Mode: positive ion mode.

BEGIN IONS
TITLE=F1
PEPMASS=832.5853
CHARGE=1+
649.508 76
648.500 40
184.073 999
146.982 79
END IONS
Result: Likely formula C48H82NO8P ([M+H]+, ion C48H83NO8P+). Class: Glycerophospholipids. RT 10.2 min. Energy setting: 30.
Peak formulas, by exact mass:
184.073 C5H15NO4P+

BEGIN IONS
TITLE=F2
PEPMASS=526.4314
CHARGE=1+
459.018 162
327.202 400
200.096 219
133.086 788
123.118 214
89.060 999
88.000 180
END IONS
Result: Likely formula C27H56O8 ([M+NH4]+, ion C27H60NO8+). Class: Organooxygen compounds. RT 10.3 min. Energy setting: 30.
Peak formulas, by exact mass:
327.202 C14H31O8+
Candidates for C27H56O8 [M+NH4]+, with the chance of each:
CCCCCCCCCCCCCOCCOCCOCCOCCOCCOCCOCCO, p=30%
CC(C)CCCCCCCCCCOCCOCCOCCOCCOCCOCCOCCO, p=7%
CCCCCCCCCCCC(C)OCCOCCOCCOCCOCCOCCOCCO (in silico), p=4%
something else, p=59%

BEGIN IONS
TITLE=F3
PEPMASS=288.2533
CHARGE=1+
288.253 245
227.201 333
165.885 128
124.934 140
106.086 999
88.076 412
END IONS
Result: Lauryl diethanolamide, CCCCCCCCCCCC(=O)N(CCO)CCO or a close isomer (C16H33NO3, [M+H]+). Class: Fatty Acyls. RT 10.3 min. Energy setting: 30.
Peak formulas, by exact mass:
88.076 C4H10NO+
106.086 C4H12NO2+
227.201 C14H27O2+ (C2H7NO lost)
288.253 C16H34NO3+ (precursor)
Candidates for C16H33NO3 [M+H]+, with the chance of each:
Lauryl diethanolamide, CCCCCCCCCCCC(=O)N(CCO)CCO, p=16%
something else, p=84%

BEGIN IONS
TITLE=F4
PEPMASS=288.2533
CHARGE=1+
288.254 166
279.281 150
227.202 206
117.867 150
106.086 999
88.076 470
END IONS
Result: Lauryl diethanolamide, CCCCCCCCCCCC(=O)N(CCO)CCO or a close isomer (C16H33NO3, [M+H]+). Class: Fatty Acyls. RT 10.1 min. Energy setting: 30.
Peak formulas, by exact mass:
88.076 C4H10NO+
106.086 C4H12NO2+
288.254 C16H34NO3+ (precursor)
Candidates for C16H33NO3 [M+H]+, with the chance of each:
Lauryl diethanolamide, CCCCCCCCCCCC(=O)N(CCO)CCO, p=16%
something else, p=84%

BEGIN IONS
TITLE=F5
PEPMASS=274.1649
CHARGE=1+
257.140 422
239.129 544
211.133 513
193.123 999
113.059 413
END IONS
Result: The ion is C13H24NO5+. RT 10.3 min. Energy setting: 30.
Peak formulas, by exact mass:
113.059 C6H9O2+
193.123 C12H17O2+ (CH7NO3 lost)
211.133 C12H19O3+ (CH5NO2 lost)

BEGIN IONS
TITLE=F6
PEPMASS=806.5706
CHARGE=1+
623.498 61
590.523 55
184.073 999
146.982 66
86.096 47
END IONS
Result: Likely formula C46H80NO8P ([M+H]+, ion C46H81NO8P+). Class: Glycerophospholipids. RT 10.3 min. Energy setting: 30.
Peak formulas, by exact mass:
86.096 C5H12N+
184.073 C5H15NO4P+

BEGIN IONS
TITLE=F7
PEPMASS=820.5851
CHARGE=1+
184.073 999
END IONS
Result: The ion is C47H83NO8P+. Class: Glycerophospholipids. RT 10.3 min. Energy setting: 30.
Peak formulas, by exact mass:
184.073 C5H15NO4P+

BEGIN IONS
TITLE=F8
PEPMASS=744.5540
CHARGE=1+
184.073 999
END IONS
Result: The ion is C41H79NO8P+. Class: Glycerophospholipids. RT 10.2 min. Energy setting: 30.
Peak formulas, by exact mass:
184.073 C5H15NO4P+

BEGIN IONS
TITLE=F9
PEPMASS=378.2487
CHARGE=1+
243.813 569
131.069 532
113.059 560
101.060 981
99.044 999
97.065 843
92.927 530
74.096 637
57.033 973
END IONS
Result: The ion is C18H36NO7+. RT 10.3 min. Energy setting: 30.
Peak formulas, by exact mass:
57.033 C3H5O+
74.096 C4H12N+
97.065 C6H9O+
99.044 C5H7O2+
101.060 C5H9O2+
113.059 C6H9O2+

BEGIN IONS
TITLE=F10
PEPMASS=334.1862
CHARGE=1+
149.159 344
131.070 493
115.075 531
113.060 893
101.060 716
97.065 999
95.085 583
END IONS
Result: The ion is C15H28NO7+. RT 10.2 min. Energy setting: 30.
Peak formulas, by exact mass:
95.085 C7H11+
97.065 C6H9O+
101.060 C5H9O2+
113.060 C6H9O2+
115.075 C6H11O2+
131.070 C6H11O3+

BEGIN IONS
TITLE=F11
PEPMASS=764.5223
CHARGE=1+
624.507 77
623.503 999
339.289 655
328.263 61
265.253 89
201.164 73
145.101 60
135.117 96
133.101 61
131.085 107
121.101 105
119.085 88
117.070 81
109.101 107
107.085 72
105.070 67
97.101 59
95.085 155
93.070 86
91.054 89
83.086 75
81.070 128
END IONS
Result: Fragments are those of a phosphatidylethanolamine. Mass fits PE 38:6, C43H74NO8P, as [M+H]+. RT 10.2 min. Energy setting: 30.
Peak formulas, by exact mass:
81.070 C6H9+
83.086 C6H11+
91.054 C7H7+
93.070 C7H9+
95.085 C7H11+
97.101 C7H13+
105.070 C8H9+
107.085 C8H11+
109.101 C8H13+
117.070 C9H9+
119.085 C9H11+
121.101 C9H13+
131.085 C10H11+
133.101 C10H13+
135.117 C10H15+
145.101 C11H13+
201.164 C15H21+
265.253 C18H33O+
328.263 C22H34NO+
339.289 C21H39O3+
623.503 C41H67O4+

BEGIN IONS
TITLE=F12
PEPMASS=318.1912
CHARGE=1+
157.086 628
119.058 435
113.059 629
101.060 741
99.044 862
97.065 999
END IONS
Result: The ion is C15H28NO6+. RT 10.2 min. Energy setting: 30.
Peak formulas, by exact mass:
97.065 C6H9O+
99.044 C5H7O2+
101.060 C5H9O2+
113.059 C6H9O2+
157.086 C8H13O3+

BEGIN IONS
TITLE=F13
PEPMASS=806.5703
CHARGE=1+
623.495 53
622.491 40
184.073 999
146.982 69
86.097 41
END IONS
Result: Likely formula C46H80NO8P ([M+H]+, ion C46H81NO8P+). Class: Glycerophospholipids. RT 10.1 min. Energy setting: 30.
Peak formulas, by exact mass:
86.097 C5H12N+
184.073 C5H15NO4P+

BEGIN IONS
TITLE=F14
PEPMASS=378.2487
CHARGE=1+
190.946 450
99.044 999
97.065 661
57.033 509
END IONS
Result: The ion is C18H36NO7+. RT 10.2 min. Energy setting: 30.
Peak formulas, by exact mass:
57.033 C3H5O+
97.065 C6H9O+
99.044 C5H7O2+

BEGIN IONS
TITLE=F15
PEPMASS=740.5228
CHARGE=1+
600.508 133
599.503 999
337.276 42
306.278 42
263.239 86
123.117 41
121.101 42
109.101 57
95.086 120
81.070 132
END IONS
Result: phosphatidylethanolamine; PE 36:4; C41H74NO8P; [M+H]+. RT 10.3 min. Energy setting: 30.
Peak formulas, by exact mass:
81.070 C6H9+
95.086 C7H11+
109.101 C8H13+
121.101 C9H13+
123.117 C9H15+
306.278 C20H36NO+
599.503 C39H67O4+

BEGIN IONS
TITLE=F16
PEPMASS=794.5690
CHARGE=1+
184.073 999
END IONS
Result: Likely formula C45H80NO8P ([M+H]+, ion C45H81NO8P+). RT 10.3 min. Energy setting: 30.
Peak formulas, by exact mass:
184.073 C5H15NO4P+

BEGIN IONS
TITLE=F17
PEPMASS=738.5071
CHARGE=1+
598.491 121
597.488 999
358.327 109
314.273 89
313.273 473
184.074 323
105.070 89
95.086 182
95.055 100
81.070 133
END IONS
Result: The ion is C41H73NO8P+. Class: Glycerophospholipids. RT 10.2 min. Energy setting: 30.
Peak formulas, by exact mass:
81.070 C6H9+
95.086 C7H11+
105.070 C8H9+
313.273 C19H37O3+
597.488 C39H65O4+

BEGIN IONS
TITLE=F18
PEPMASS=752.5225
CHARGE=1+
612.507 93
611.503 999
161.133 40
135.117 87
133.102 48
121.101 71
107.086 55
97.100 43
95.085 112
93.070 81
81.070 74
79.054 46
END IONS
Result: Level 3: PE 37:5 | C42H74NO8P | [M+H]+. Sum composition; the individual chains are not resolved. RT 10.2 min. Energy setting: 30.
Peak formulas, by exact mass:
79.054 C6H7+
81.070 C6H9+
93.070 C7H9+
95.085 C7H11+
97.100 C7H13+
107.086 C8H11+
121.101 C9H13+
133.102 C10H13+
135.117 C10H15+
161.133 C12H17+
611.503 C40H67O4+

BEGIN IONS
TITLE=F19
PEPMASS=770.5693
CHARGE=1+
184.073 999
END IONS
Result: Likely formula C43H80NO8P ([M+H]+, ion C43H81NO8P+). Class: Glycerophospholipids. RT 10.2 min. Energy setting: 30.
Peak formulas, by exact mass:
184.073 C5H15NO4P+

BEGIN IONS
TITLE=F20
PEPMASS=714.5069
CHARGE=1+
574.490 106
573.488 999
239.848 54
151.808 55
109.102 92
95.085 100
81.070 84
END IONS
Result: PE 34:3, C39H72NO8P, [M+H]+; phosphatidylethanolamine by its class-specific fragments. RT 10.2 min. Energy setting: 30.
Peak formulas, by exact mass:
81.070 C6H9+
95.085 C7H11+
109.102 C8H13+
573.488 C37H65O4+

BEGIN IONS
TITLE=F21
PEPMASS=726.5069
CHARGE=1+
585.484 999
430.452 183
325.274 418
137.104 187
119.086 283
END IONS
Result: [M+H]+ of PE 35:4, C40H72NO8P (rule-based lipid annotation). RT 10.1 min. Energy setting: 30.
Peak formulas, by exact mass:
119.086 C9H11+

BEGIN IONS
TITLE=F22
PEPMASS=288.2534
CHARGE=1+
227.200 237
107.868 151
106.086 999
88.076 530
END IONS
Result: Lauryl diethanolamide, CCCCCCCCCCCC(=O)N(CCO)CCO or a close isomer (C16H33NO3, [M+H]+). RT 10.2 min. Energy setting: 30.
Peak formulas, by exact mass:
88.076 C4H10NO+
106.086 C4H12NO2+
227.200 C14H27O2+ (C2H7NO lost)
Candidates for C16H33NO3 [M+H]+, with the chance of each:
Lauryl diethanolamide, CCCCCCCCCCCC(=O)N(CCO)CCO, p=16%
something else, p=84%

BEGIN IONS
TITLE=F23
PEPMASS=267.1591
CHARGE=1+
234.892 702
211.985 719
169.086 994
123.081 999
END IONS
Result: The ion is C15H23O4+. RT 10.3 min. Energy setting: 30.
Peak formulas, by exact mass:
123.081 C8H11O+
169.086 C9H13O3+ (C6H10O lost)

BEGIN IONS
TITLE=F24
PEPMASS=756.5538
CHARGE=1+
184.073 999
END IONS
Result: Likely formula C42H78NO8P ([M+H]+, ion C42H79NO8P+). RT 10.2 min. Energy setting: 30.
Peak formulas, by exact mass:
184.073 C5H15NO4P+

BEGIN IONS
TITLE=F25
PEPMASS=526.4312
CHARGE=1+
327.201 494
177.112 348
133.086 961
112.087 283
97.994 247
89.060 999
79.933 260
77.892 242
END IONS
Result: Likely formula C27H56O8 ([M+NH4]+, ion C27H60NO8+). Class: Organooxygen compounds. RT 10.1 min. Energy setting: 30.
Peak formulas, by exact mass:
327.201 C14H31O8+
Candidates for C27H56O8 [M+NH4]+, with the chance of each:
CCCCCCCCCCCCCOCCOCCOCCOCCOCCOCCOCCO, p=19%
CCCCCCCCCCCC(C)OCCOCCOCCOCCOCCOCCOCCO (in silico), p=10%
something else, p=71%

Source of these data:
Source: Caenorhabditis elegans
MS platform: Thermo Orbitrap ID-X Tribrid
Genotype: osm-8(dr170) mutant
Medium: NGM plates with OP50, 51 mM NaCl
Time: day 1 adult
Material: whole worms (day 1 adults)
Method: positive mode lipidomics, C18
This injection: sample source: C.Elegans tissue
Dataset: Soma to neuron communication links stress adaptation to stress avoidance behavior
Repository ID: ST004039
